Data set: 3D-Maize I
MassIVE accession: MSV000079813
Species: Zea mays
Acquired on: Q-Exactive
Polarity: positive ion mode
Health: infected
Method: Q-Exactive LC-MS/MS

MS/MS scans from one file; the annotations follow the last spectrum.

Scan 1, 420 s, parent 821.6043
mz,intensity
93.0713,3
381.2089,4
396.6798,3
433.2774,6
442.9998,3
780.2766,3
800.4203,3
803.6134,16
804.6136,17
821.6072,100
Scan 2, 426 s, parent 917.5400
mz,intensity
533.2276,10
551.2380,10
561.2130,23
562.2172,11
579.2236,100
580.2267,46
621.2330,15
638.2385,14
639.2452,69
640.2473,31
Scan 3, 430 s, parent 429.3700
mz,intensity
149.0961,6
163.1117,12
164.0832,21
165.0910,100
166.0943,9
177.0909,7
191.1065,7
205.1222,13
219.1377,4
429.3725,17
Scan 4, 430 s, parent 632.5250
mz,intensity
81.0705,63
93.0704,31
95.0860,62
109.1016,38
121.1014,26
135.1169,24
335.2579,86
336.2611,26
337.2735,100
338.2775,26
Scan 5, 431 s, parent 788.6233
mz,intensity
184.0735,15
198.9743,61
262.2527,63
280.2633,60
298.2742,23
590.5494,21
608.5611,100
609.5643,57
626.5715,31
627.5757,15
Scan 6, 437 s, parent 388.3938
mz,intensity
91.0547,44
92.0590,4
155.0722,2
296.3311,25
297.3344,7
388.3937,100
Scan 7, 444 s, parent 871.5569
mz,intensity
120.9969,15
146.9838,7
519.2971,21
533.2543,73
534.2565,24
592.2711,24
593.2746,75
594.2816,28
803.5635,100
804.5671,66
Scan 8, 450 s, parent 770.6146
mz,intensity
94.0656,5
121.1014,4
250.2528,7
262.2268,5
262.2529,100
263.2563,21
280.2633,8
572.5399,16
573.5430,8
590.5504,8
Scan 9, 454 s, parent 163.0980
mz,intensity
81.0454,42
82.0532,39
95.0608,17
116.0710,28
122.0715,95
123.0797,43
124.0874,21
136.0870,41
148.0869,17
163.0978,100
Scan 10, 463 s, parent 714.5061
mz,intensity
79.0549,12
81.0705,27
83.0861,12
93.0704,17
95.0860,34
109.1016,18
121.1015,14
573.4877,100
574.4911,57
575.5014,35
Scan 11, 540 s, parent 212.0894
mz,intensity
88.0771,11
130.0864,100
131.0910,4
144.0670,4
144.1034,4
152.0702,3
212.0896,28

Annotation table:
1 (821.6043): No annotation.
2 (917.5400): Unassigned.
3 (429.3700): The ion is C29H49O2+. Class: Prenol lipids.
Peak assignments: 429.3725 = C29H49O2+ precursor; 205.1222 = C13H17O2+; 191.1065 = C12H15O2+; 177.0909 = C11H13O2+; 165.0910 = C10H13O2+; 164.0832 = C10H12O2+•; 163.1117 = C11H15O+; 149.0961 = C10H13O+
Possible structures for C29H48O2 [M+H]+ (probability): 0.26 Cc1c(C)c2c(c(C)c1O)CCC(C)(C=CCC(C)CCCC(C)CCCC(C)C)O2; 0.74 not listed
4 (632.5250): Lipid: DG 18:2_18:3 (C39H66O5, [M+NH4]+).
Peak assignments: 337.2735 = C21H37O3+; 335.2579 = C21H35O3+; 135.1169 = C10H15+; 121.1014 = C9H13+; 109.1016 = C8H13+; 95.0860 = C7H11+; 93.0704 = C7H9+; 81.0705 = C6H9+
5 (788.6233): C44H86NO10+; most likely C44H85NO10 as [M+H]+. No structure assigned. Class: Fatty Acyls.
Peak assignments: 626.5715 = C38H76NO5+; 609.5643 = C42H73O2+; 608.5611 = C38H74NO4+; 590.5494 = C38H72NO3+; 298.2742 = C18H36NO2+; 280.2633 = C18H34NO+; 262.2527 = C18H32N+; 184.0735 = C9H12O4+•
6 (388.3938): N-Benzyldimethylstearyl ammonium, CCCCCCCCCCCCCCCCCC[N+](C)(C)Cc1ccccc1 or a close isomer (C27H50N, [M]+). Class: Benzene and substituted derivatives.
Peak assignments: 388.3937 = C27H50N+ precursor; 296.3311 = C20H42N+ (C7H8 lost); 91.0547 = C7H7+
Possible structures for C27H50N [M]+ (probability): 0.96 N-Benzyldimethylstearyl ammonium, CCCCCCCCCCCCCCCCCC[N+](C)(C)Cc1ccccc1; 0.04 not listed
7 (871.5569): Not annotated.
8 (770.6146): C44H84NO9+; most likely C44H83NO9 as [M+H]+. No structure assigned. Class: Sphingolipids.
Peak assignments: 590.5504 = C38H72NO3+; 572.5399 = C38H70NO2+; 280.2633 = C18H34NO+; 262.2529 = C18H32N+; 250.2528 = C17H32N+; 121.1014 = C9H13+; 94.0656 = C6H8N+
9 (163.0980): The ion is C8H11N4+.
Peak assignments: 163.0978 = C8H11N4+ precursor; 136.0870 = C7H10N3+ (HCN lost); 124.0874 = C6H10N3+ (C2HN lost); 123.0797 = C6H9N3+•; 122.0715 = C6H8N3+ (C2H3N lost); 95.0608 = C5H7N2+ (C3H4N2 lost); 81.0454 = C4H5N2+ (C4H6N2 lost)
10 (714.5061): PE 34:3, C39H72NO8P, [M+H]+; phosphatidylethanolamine by its class-specific fragments.
Peak assignments: 575.5014 = C37H67O4+; 573.4877 = C37H65O4+; 121.1015 = C9H13+; 109.1016 = C8H13+; 95.0860 = C7H11+; 93.0704 = C7H9+; 83.0861 = C6H11+; 81.0705 = C6H9+; 79.0549 = C6H7+
11 (212.0894): C8H15NNaO4+; most likely C8H15NO4 as [M+Na]+. No structure assigned. Class: Carboxylic acids and derivatives.
Peak assignments: 212.0896 = C8H15NNaO4+ precursor; 130.0864 = C6H12NO2+ (C2H3NaO2 lost)
Possible structures for C8H15NO4 [M+Na]+ (probability): 0.20 CC(=O)OCCN(CCO)C(C)=O (in silico); 0.04 2-(2-acetyloxyethylamino)ethyl acetate, CC(=O)OCCNCCOC(C)=O; 0.76 not listed
